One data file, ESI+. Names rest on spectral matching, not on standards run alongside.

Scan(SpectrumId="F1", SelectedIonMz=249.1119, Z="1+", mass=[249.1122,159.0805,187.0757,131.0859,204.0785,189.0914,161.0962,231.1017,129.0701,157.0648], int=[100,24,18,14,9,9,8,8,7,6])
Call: Composition C14H17O4+; not identified further. Possibly formed in the source. Confidence 1.00. Retention time: 2.6 min.
Assigned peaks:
129.0701: C10H9+
131.0859: C10H11+
157.0648: C11H9O+ (C3H8O3 lost)
159.0805: C11H11O+ (C3H6O3 lost)
161.0962: C11H13O+ (C3H4O3 lost)
187.0757: C12H11O2+ (C2H6O2 lost)
189.0914: C12H13O2+ (C2H4O2 lost)
204.0785: C12H12O3+•
231.1017: C14H15O3+ (H2O lost)
249.1122: C14H17O4+ (precursor)

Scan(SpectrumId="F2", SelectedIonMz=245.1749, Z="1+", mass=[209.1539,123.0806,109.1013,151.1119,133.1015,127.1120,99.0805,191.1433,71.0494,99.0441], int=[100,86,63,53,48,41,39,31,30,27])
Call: C13H25O4+ fits the precursor and fragments; [M+H]+ of C13H24O4. Structure not assigned. Retention time: 2.7 min.
Assigned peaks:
71.0494: C4H7O+
99.0441: C5H7O2+
99.0805: C6H11O+
109.1013: C8H13+
123.0806: C8H11O+
127.1120: C8H15O+
133.1015: C10H13+
151.1119: C10H15O+ (C3H10O3 lost)
191.1433: C13H19O+ (3 H2O lost)
209.1539: C13H21O2+ (2 H2O lost)

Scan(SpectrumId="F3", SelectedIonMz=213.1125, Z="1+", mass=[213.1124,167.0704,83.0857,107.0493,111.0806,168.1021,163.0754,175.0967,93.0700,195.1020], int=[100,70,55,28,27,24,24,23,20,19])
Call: Precursor ion composition C11H17O4+; no structure assigned. Retention time: 2.6 min.
Assigned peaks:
83.0857: C6H11+
93.0700: C7H9+
107.0493: C7H7O+
111.0806: C7H11O+
163.0754: C10H11O2+ (CH6O2 lost)
167.0704: C9H11O3+ (C2H6O lost)
175.0967: C8H15O4+ (C3H2 lost)
195.1020: C11H15O3+ (H2O lost)
213.1124: C11H17O4+ (precursor)

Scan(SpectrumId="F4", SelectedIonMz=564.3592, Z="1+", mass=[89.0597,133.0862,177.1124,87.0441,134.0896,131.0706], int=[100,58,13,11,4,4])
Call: [M+NH4]+, C24H50O13, OCCOCCOCCOCCOCCOCCOCCOCCOCCOCCOCCOCCO, dodecaethylene glycol [level 2]. Retention time: 2.7 min.
Assigned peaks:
87.0441: C4H7O2+
89.0597: C4H9O2+ (*CCOCCO)
131.0706: C6H11O3+
133.0862: C6H13O3+ (*CCOCCOCCO)
177.1124: C8H17O4+ (*CCOCCOCCOCCO)

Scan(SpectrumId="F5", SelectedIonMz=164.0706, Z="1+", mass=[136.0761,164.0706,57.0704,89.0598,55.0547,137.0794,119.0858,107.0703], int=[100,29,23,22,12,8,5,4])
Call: Composition C9H10NO2+; not identified further. Confidence 0.99. Retention time: 2.7 min.
Assigned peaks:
55.0547: C4H7+
136.0761: C8H10NO+ (CO lost)
164.0706: C9H10NO2+ (precursor)

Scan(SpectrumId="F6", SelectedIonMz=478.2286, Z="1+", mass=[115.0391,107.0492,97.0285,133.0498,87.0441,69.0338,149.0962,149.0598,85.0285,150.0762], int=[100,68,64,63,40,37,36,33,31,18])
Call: Level 2: C21H32O11 | [M+NH4]+ | CC(CCc1ccc(O)cc1)OC1OC(COC2OCC(O)(CO)C2O)C(O)C(O)C1O Isomers are not excluded. (Lipids and lipid-like molecules / Fatty Acyls). Retention time: 2.5 min.
Assigned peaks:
69.0338: C4H5O+
85.0285: C4H5O2+
87.0441: C4H7O2+
97.0285: C5H5O2+
107.0492: C7H7O+
115.0391: C5H7O3+
133.0498: C5H9O4+
149.0598: C9H9O2+
149.0962: C10H13O+
150.0762: C5H12NO4+

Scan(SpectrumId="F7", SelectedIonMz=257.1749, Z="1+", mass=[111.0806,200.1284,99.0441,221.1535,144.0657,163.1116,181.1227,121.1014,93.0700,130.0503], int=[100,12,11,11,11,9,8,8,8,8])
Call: Composition C14H25O4+; not identified further. Confidence 0.93. Retention time: 2.6 min.
Assigned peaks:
93.0700: C7H9+
99.0441: C5H7O2+
111.0806: C7H11O+
121.1014: C9H13+
163.1116: C11H15O+ (C3H10O3 lost)
181.1227: C11H17O2+ (C3H8O2 lost)
221.1535: C14H21O2+ (2 H2O lost)

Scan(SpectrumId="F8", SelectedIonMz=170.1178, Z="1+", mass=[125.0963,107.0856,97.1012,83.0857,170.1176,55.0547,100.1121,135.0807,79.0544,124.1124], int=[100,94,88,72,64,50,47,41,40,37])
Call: Composition C9H16NO2+; not identified further. Confidence 0.97. Retention time: 2.5 min.
Assigned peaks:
55.0547: C4H7+
79.0544: C6H7+ (C3H9NO2 lost)
83.0857: C6H11+ (C3H5NO2 lost)
97.1012: C7H13+ (C2H3NO2 lost)
100.1121: C6H14N+ (C3H2O2 lost)
107.0856: C8H11+ (CH5NO2 lost)
124.1124: C8H14N+ (CH2O2 lost)
125.0963: C8H13O+ (CH3NO lost)
135.0807: C9H11O+ (H2O + NH3 lost)
170.1176: C9H16NO2+ (precursor)

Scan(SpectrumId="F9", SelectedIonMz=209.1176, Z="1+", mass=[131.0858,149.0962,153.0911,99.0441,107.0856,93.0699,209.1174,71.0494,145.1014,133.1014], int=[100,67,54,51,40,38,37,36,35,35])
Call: Composition C12H17O3+; not identified further. Confidence 0.99. Retention time: 2.5 min.
Assigned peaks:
71.0494: C4H7O+
93.0699: C7H9+
99.0441: C5H7O2+
107.0856: C8H11+
131.0858: C10H11+ (C2H6O3 lost)
133.1014: C10H13+ (C2H4O3 lost)
145.1014: C11H13+ (CH2O2 + H2O lost)
149.0962: C10H13O+ (C2H4O2 lost)
153.0911: C9H13O2+ (C3H4O lost)
209.1174: C12H17O3+ (precursor)

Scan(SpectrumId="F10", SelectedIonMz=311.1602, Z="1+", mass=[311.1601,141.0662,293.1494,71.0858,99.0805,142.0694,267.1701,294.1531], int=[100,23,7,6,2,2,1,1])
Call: Formula C15H22N2O5 ([M+H]+), rings plus double bonds: 6. No structure assigned. Retention time: 2.6 min.
Assigned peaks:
71.0858: C5H11+
99.0805: C6H11O+
141.0662: C6H9N2O2+
267.1701: C14H23N2O3+ (CO2 lost)
293.1494: C15H21N2O4+ (H2O lost)
311.1601: C15H23N2O5+ (precursor)

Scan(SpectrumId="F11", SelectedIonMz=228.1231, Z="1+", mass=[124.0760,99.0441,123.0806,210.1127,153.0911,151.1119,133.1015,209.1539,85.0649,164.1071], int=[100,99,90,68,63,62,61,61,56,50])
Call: Composition C11H18NO4+; not identified further. Confidence 0.98. Retention time: 2.5 min.
Assigned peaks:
85.0649: C5H9O+
99.0441: C5H7O2+
123.0806: C8H11O+
124.0760: C7H10NO+
133.1015: C10H13+ (CH5NO4 lost)
151.1119: C10H15O+ (CH3NO3 lost)
153.0911: C9H13O2+ (C2H5NO2 lost)
164.1071: C10H14NO+ (CH2O2 + H2O lost)
210.1127: C11H16NO3+ (H2O lost)

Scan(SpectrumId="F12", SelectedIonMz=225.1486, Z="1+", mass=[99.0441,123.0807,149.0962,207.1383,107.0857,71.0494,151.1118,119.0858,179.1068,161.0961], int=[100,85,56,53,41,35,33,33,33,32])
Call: Likely formula C13H20O3 ([M+H]+, ion C13H21O3+). Confidence 0.85. Retention time: 2.6 min.
Assigned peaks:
71.0494: C4H7O+
99.0441: C5H7O2+
107.0857: C8H11+
119.0858: C9H11+
123.0807: C8H11O+
149.0962: C10H13O+ (C3H8O2 lost)
151.1118: C10H15O+ (C3H6O2 lost)
161.0961: C11H13O+ (C2H8O2 lost)
179.1068: C11H15O2+ (C2H6O lost)
207.1383: C13H19O2+ (H2O lost)

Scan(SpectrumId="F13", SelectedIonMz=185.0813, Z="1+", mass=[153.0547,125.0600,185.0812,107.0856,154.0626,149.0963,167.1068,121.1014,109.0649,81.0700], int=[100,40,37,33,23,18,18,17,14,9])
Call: Likely formula C9H12O4 ([M+H]+, ion C9H13O4+). Confidence 1.00. Retention time: 2.7 min.
Chance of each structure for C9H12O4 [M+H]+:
3,4,5-Trimethoxyphenol, COc1cc(O)cc(OC)c1OC, p=0.48
2,4,5-trimethoxyphenol, COc1cc(OC)c(OC)cc1O, p=0.08
other, p=0.44
Assigned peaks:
81.0700: C6H9+
107.0856: C8H11+ (CH2O4 lost)
109.0649: C7H9O+ (C2H4O3 lost)
125.0600: C7H9O2+ (C2H4O2 lost)
153.0547: C8H9O3+ (CH4O lost)
154.0626: C8H10O3+•
185.0812: C9H13O4+ (precursor)

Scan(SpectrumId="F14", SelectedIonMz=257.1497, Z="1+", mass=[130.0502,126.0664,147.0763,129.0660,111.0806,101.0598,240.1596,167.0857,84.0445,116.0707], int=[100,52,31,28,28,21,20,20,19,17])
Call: Likely formula C12H20N2O4 ([M+H]+, ion C12H21N2O4+). Class: Carboxylic acids and derivatives. Confidence 0.97. Retention time: 2.7 min.
Chance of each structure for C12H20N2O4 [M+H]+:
N(2)-[(2E)-3-methylhex-2-enoyl]-glutamine, CCCC(C)=CC(=O)NC(CCC(N)=O)C(=O)O, p=0.19
5-amino-2-(hept-2-enoylamino)-5-oxopentanoic acid, CCCCC=CC(=O)NC(CCC(N)=O)C(=O)O (in silico), p=0.13
other, p=0.68
Assigned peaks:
84.0445: C4H6NO+
101.0598: C5H9O2+
111.0806: C7H11O+
116.0707: C5H10NO2+
129.0660: C5H9N2O2+
130.0502: C5H8NO3+
147.0763: C5H11N2O3+

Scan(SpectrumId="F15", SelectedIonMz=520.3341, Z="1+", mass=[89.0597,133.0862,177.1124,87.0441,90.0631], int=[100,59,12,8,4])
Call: [M+NH4]+, C22H46O12, OCCOCCOCCOCCOCCOCCOCCOCCOCCOCCOCCO, undecaethylene glycol [level 2]. (Organic oxygen compounds > Organooxygen compounds). Retention time: 2.6 min.
Assigned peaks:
87.0441: C4H7O2+
89.0597: C4H9O2+ (*CCOCCO)
133.0862: C6H13O3+ (*CCOCCOCCO)
177.1124: C8H17O4+ (*CCOCCOCCOCCO)

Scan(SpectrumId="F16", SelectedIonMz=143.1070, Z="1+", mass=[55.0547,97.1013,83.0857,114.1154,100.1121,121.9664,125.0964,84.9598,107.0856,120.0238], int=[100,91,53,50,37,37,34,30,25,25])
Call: Likely formula C8H14O2 ([M+H]+, ion C8H15O2+). Confidence 0.91. Retention time: 2.7 min.
Chance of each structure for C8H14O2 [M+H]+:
CCCC1CCCC(=O)O1, p=0.11
other, p=0.89
Assigned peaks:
55.0547: C4H7+ (C4H8O2 lost)
83.0857: C6H11+ (C2H4O2 lost)
97.1013: C7H13+ (CH2O2 lost)
107.0856: C8H11+ (2 H2O lost)
125.0964: C8H13O+ (H2O lost)

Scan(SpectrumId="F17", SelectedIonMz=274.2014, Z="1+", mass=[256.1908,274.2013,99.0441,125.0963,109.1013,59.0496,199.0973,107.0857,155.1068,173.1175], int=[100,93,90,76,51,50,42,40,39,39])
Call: Tentative composition C14H28NO4+. Confidence 0.89. Retention time: 2.7 min.
Assigned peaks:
59.0496: C3H7O+
99.0441: C5H7O2+
107.0857: C8H11+
109.1013: C8H13+
125.0963: C8H13O+
155.1068: C9H15O2+
173.1175: C9H17O3+
256.1908: C14H26NO3+ (H2O lost)
274.2013: C14H28NO4+ (precursor)

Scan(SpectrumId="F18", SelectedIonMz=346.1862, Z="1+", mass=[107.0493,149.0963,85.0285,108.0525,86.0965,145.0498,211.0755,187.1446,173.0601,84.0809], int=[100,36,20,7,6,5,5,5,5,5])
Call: Composition C16H28NO7+; not identified further. Class: Fatty Acyls. Confidence 1.00. Retention time: 2.5 min.
Assigned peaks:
85.0285: C4H5O2+
107.0493: C7H7O+
145.0498: C6H9O4+
149.0963: C10H13O+
173.0601: C11H9O2+

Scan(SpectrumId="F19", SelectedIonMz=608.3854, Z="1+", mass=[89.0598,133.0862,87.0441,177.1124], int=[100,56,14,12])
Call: Formula C26H54O14, ion [M+NH4]+. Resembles HO-PEG13-OH (OCCOCCOCCOCCOCCOCCOCCOCCOCCOCCOCCOCCOCCO) but not peak for peak; possibly an isomer. Retention time: 2.8 min.
Assigned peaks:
87.0441: C4H7O2+
89.0598: C4H9O2+
133.0862: C6H13O3+
177.1124: C8H17O4+

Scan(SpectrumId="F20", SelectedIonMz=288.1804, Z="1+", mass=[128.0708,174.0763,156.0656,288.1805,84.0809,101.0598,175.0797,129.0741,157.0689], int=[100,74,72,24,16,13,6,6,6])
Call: Likely formula C14H25NO5 ([M+H]+, ion C14H26NO5+). Class: Carboxylic acids and derivatives. Confidence 0.90. Retention time: 2.6 min.
Assigned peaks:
84.0809: C5H10N+
101.0598: C5H9O2+
128.0708: C6H10NO2+
156.0656: C7H10NO3+
174.0763: C7H12NO4+
288.1805: C14H26NO5+ (precursor)

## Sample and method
Organism or sample type: Homo sapiens
Mass spectrometer: Q Exactive
Study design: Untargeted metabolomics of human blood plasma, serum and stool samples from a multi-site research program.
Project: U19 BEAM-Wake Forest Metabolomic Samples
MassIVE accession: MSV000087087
